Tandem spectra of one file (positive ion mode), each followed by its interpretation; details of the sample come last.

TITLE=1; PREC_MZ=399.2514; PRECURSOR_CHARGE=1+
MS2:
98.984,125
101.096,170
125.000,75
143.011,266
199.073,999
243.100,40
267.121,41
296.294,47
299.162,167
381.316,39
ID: Fragment formulas: 299.162 C12H28O6P+, 199.073 C6H16O5P+, 143.011 C2H8O5P+. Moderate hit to Tri(butoxyethyl)phosphate, CCCCOCCOP(=O)(OCCOCCCC)OCCOCCCC; C18H39O7P as [M+H]+. The formula is firmer than the structure. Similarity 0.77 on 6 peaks. tR 18.1 min.

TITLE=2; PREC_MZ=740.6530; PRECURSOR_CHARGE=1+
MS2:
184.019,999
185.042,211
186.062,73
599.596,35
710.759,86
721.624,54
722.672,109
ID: Unassigned. tR 18.5 min.

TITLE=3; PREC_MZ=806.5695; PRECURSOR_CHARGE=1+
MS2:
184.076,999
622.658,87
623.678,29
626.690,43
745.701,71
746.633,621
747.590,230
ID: Ion C46H81NO8P+, likely [M+H]+ of C46H80NO8P; structure open. tR 18.0 min.

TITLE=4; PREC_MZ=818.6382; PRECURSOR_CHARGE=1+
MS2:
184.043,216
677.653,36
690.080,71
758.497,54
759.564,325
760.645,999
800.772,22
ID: Not annotated. tR 20.3 min.

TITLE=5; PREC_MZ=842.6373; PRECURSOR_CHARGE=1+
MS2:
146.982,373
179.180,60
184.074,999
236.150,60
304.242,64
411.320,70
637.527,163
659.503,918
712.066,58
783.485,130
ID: No annotation. tR 19.2 min.

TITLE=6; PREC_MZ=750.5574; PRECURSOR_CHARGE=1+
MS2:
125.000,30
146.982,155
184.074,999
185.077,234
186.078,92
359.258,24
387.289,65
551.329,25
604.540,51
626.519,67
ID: Unknown. tR 21.1 min.

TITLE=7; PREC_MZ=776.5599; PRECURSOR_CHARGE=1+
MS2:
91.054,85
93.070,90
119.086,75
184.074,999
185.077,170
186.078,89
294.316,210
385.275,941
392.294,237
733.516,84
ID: Main product ions: 733.516 C43H74O7P+, 385.275 C25H37O3+, 294.316 C20H40N+, 184.074 C5H15NO4P+, 93.070 C7H9+, 91.054 C7H7+. Ion formula C45H79NO7P+; adduct and structure open. tR 21.7 min.

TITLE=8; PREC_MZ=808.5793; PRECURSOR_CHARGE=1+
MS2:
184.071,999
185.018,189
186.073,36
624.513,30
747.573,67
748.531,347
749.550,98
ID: Unknown. tR 17.7 min.

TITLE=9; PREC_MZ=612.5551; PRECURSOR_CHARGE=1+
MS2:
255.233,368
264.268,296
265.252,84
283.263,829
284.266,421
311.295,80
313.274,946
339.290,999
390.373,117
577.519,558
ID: Main product ions: 577.519 C37H69O4+, 339.290 C21H39O3+, 313.274 C19H37O3+, 283.263 C18H35O2+, 264.268 C18H34N+, 255.233 C16H31O2+. Ion formula C37H74NO5+; adduct and structure open. tR 23.3 min.

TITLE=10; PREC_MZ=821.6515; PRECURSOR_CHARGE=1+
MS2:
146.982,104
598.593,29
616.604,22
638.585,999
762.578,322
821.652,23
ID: Fragment formulas: 762.578 C43H82NNaO6P+, 146.982 C2H5NaO4P+. Ion C46H91N2NaO6P+, likely [M+Na]+ of C46H91N2O6P; structure open. tR 22.7 min.

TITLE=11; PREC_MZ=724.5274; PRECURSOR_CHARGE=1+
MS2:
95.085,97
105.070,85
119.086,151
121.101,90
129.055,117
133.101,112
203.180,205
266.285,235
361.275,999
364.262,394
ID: Fragment formulas: 364.262 C18H39NO4P+, 361.275 C23H37O3+. Ion formula C41H75NO7P+; adduct and structure open. Class: Glycerophospholipids. tR 20.2 min.

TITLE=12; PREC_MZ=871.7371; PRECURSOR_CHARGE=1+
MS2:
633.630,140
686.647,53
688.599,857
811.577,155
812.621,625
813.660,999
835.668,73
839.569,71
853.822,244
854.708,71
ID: Unassigned. tR 23.2 min.

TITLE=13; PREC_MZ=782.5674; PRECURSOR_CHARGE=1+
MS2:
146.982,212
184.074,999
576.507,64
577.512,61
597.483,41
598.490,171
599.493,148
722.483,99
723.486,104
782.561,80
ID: Ion formula C42H82NNaO8P+; adduct and structure open. tR 19.1 min.

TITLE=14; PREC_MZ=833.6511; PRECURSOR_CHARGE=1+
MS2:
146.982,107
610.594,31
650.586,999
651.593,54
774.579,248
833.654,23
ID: Peaks explained: 774.579 C44H82NNaO6P+, 146.982 C2H5NaO4P+. Ion C47H91N2NaO6P+, likely [M+Na]+ of C47H91N2O6P; structure open. Class: Sphingolipids. tR 22.4 min.

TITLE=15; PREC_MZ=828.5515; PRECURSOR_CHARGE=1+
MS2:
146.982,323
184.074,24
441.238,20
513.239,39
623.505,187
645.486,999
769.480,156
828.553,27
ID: Peaks explained: 623.505 C41H67O4+, 146.982 C2H5NaO4P+. Ion C46H80NNaO8P+, likely [M+Na]+ of C46H80NO8P; structure open. tR 18.4 min.

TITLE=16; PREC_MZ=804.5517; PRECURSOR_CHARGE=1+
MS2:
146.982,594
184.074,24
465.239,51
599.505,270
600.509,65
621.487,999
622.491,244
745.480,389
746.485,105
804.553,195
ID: Assigned ions: 745.480 C41H71NaO8P+, 146.982 C2H5NaO4P+. Ion C44H80NNaO8P+, likely [M+Na]+ of C44H80NO8P; structure open. Class: Glycerophospholipids. tR 17.5 min.

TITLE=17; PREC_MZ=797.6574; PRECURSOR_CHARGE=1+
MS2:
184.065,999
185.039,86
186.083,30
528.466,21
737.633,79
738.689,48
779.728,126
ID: No confident match or formula. tR 21.5 min.

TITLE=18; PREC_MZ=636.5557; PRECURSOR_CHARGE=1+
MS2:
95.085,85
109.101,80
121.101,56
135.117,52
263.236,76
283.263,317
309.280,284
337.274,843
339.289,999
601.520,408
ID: Fragment formulas: 601.520 C39H69O4+, 339.289 C21H39O3+, 337.274 C21H37O3+, 283.263 C18H35O2+. DG 18:1_18:2, C39H70O5, [M+NH4]+; diacylglycerol by its class-specific fragments. Double-bond positions are not determined. tR 22.4 min.

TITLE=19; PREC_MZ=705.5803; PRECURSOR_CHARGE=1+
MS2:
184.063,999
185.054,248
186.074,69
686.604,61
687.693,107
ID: Unknown. tR 18.3 min.

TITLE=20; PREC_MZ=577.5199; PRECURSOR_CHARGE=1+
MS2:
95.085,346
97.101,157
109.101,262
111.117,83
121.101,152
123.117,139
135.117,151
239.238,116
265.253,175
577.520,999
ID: Fragment formulas: 109.101 C8H13+, 95.085 C7H11+. Ion formula C37H69O4+; adduct and structure open. Class: Glycerolipids. tR 16.6 min.

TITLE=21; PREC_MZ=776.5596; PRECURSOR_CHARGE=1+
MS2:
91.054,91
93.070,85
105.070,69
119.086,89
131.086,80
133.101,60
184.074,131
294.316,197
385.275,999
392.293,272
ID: Fragments: 392.293 C20H43NO4P+, 385.275 C25H37O3+, 294.316 C20H40N+. Ion formula C45H79NO7P+; adduct and structure open. tR 21.5 min.

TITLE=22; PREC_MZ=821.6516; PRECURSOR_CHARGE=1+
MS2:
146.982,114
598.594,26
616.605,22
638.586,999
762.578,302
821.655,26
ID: Fragment formulas: 762.578 C43H82NNaO6P+, 146.982 C2H5NaO4P+. Ion C46H91N2NaO6P+, likely [M+Na]+ of C46H91N2O6P; structure open. tR 23.0 min.

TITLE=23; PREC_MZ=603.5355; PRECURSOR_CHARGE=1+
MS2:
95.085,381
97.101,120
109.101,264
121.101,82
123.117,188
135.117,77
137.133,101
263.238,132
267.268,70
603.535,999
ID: Peaks explained: 263.238 C18H31O+, 123.117 C9H15+, 109.101 C8H13+, 95.085 C7H11+. Ion C39H71O4+, likely [M+H-H2O]+ of C39H72O5; structure open. tR 17.2 min.

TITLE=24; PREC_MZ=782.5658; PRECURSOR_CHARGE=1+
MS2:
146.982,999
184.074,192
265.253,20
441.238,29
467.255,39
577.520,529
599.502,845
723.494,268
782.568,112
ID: Peaks explained: 723.494 C39H73NaO8P+, 146.982 C2H5NaO4P+. [M+Na]+ of PC 34:1, C42H82NO8P. tR 20.4 min.

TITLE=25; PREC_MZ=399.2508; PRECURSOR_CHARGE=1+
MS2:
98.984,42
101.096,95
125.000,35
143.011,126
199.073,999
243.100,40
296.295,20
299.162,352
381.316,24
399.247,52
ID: Fragments: 299.162 C12H28O6P+, 243.100 C8H20O6P+, 199.073 C6H16O5P+, 143.011 C2H8O5P+, 101.096 C6H13O+, 98.984 H4O4P+. Level 2: Tri(butoxyethyl)phosphate | C18H39O7P | [M+H]+ | CCCCOCCOP(=O)(OCCOCCCC)OCCOCCCC Regioisomers cannot be ruled out by MS2. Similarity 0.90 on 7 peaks. tR 16.3 min.

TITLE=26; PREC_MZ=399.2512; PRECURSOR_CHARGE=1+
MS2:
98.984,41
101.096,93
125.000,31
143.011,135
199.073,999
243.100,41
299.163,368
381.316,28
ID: Main product ions: 299.163 C12H28O6P+, 199.073 C6H16O5P+, 143.011 C2H8O5P+. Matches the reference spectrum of Tri(butoxyethyl)phosphate. Formula C18H39O7P, ion [M+H]+, structure CCCCOCCOP(=O)(OCCOCCCC)OCCOCCCC. A positional isomer or stereoisomer could give the same spectrum. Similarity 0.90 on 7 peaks. tR 16.6 min.

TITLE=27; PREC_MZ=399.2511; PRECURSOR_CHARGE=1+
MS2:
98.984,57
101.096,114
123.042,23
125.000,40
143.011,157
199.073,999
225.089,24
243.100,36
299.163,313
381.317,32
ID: Fragments: 299.163 C12H28O6P+, 199.073 C6H16O5P+. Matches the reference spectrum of Tri(butoxyethyl)phosphate. Formula C18H39O7P, ion [M+H]+, structure C(CC)COCCOP(=O)(OCCOCCCC)OCCOCCCC. No standard was run, so an isomer is possible. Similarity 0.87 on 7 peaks. tR 16.0 min.

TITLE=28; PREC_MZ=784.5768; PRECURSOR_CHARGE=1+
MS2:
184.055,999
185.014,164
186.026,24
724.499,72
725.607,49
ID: Unassigned. tR 17.9 min.

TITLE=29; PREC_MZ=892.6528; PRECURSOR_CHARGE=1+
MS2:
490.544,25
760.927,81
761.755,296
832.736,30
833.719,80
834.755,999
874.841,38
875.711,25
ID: Unassigned. tR 20.2 min.

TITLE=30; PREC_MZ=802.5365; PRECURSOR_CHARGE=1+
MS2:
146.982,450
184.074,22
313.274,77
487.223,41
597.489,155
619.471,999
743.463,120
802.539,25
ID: Fragment formulas: 743.463 C41H69NaO8P+, 597.489 C39H65O4+, 146.982 C2H5NaO4P+. Ion C44H78NNaO8P+, likely [M+Na]+ of C44H78NO8P; structure open. tR 17.5 min.

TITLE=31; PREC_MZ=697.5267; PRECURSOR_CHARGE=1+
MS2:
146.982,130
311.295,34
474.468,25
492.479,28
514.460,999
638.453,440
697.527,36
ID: [M+Na]+ of SM 32:1;O2, C37H75N2O6P. tR 16.1 min.

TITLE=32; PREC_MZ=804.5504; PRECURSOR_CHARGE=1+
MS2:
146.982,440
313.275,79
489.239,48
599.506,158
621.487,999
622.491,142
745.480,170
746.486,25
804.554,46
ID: Fragment formulas: 745.480 C41H71NaO8P+, 146.982 C2H5NaO4P+. Ion C44H80NNaO8P+, likely [M+Na]+ of C44H80NO8P; structure open. Class: Glycerophospholipids. tR 18.6 min.

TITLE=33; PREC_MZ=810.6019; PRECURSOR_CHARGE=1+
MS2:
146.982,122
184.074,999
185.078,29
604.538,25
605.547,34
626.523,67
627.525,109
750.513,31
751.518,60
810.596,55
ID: Ion C46H85NO8P+, likely [M+H]+ of C46H84NO8P; structure open. tR 20.9 min.

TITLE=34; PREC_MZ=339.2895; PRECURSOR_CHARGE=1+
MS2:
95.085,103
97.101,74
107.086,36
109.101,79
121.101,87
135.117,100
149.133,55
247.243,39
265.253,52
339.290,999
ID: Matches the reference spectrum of MG 18:1: C21H40O4, ion [M+H-H2O]+. tR 22.5 min.

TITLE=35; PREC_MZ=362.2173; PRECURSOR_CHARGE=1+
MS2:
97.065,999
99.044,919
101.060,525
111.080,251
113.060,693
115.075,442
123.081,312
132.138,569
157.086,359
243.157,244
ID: Peaks explained: 157.086 C8H13O3+, 115.075 C6H11O2+, 113.060 C6H9O2+, 101.060 C5H9O2+, 99.044 C5H7O2+, 97.065 C6H9O+. Ion formula C17H32NO7+; adduct and structure open. tR 16.0 min.

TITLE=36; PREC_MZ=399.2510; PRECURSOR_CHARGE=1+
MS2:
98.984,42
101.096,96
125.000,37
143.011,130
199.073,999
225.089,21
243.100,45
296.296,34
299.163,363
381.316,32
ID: Assigned ions: 299.163 C12H28O6P+, 199.073 C6H16O5P+, 143.011 C2H8O5P+. Neutral formula C18H39O7P ([M+H]+); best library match Tri(butoxyethyl)phosphate, SMILES CCCCOCCOP(=O)(OCCOCCCC)OCCOCCCC. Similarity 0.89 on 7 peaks. tR 23.1 min.

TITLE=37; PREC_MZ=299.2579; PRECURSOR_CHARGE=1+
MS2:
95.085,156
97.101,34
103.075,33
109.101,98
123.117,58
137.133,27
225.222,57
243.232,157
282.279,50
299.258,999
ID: Fragment formulas: 243.232 C15H31O2+, 225.222 C15H29O+, 123.117 C9H15+, 109.101 C8H13+, 97.101 C7H13+, 95.085 C7H11+. Ion formula C18H35O3+; adduct and structure open. tR 22.8 min.

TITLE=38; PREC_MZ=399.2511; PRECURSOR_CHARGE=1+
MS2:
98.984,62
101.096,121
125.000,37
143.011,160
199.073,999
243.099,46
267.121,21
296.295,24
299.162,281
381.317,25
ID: Main product ions: 299.162 C12H28O6P+, 243.099 C8H20O6P+, 199.073 C6H16O5P+, 143.011 C2H8O5P+, 101.096 C6H13O+, 98.984 H4O4P+. Level 2: Tri(butoxyethyl)phosphate | C18H39O7P | [M+H]+ | C(C)CCOCCOP(=O)(OCCOCCCC)OCCOCCCC. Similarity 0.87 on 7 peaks. tR 17.7 min.

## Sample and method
MS platform: LTQ Velos ETD
This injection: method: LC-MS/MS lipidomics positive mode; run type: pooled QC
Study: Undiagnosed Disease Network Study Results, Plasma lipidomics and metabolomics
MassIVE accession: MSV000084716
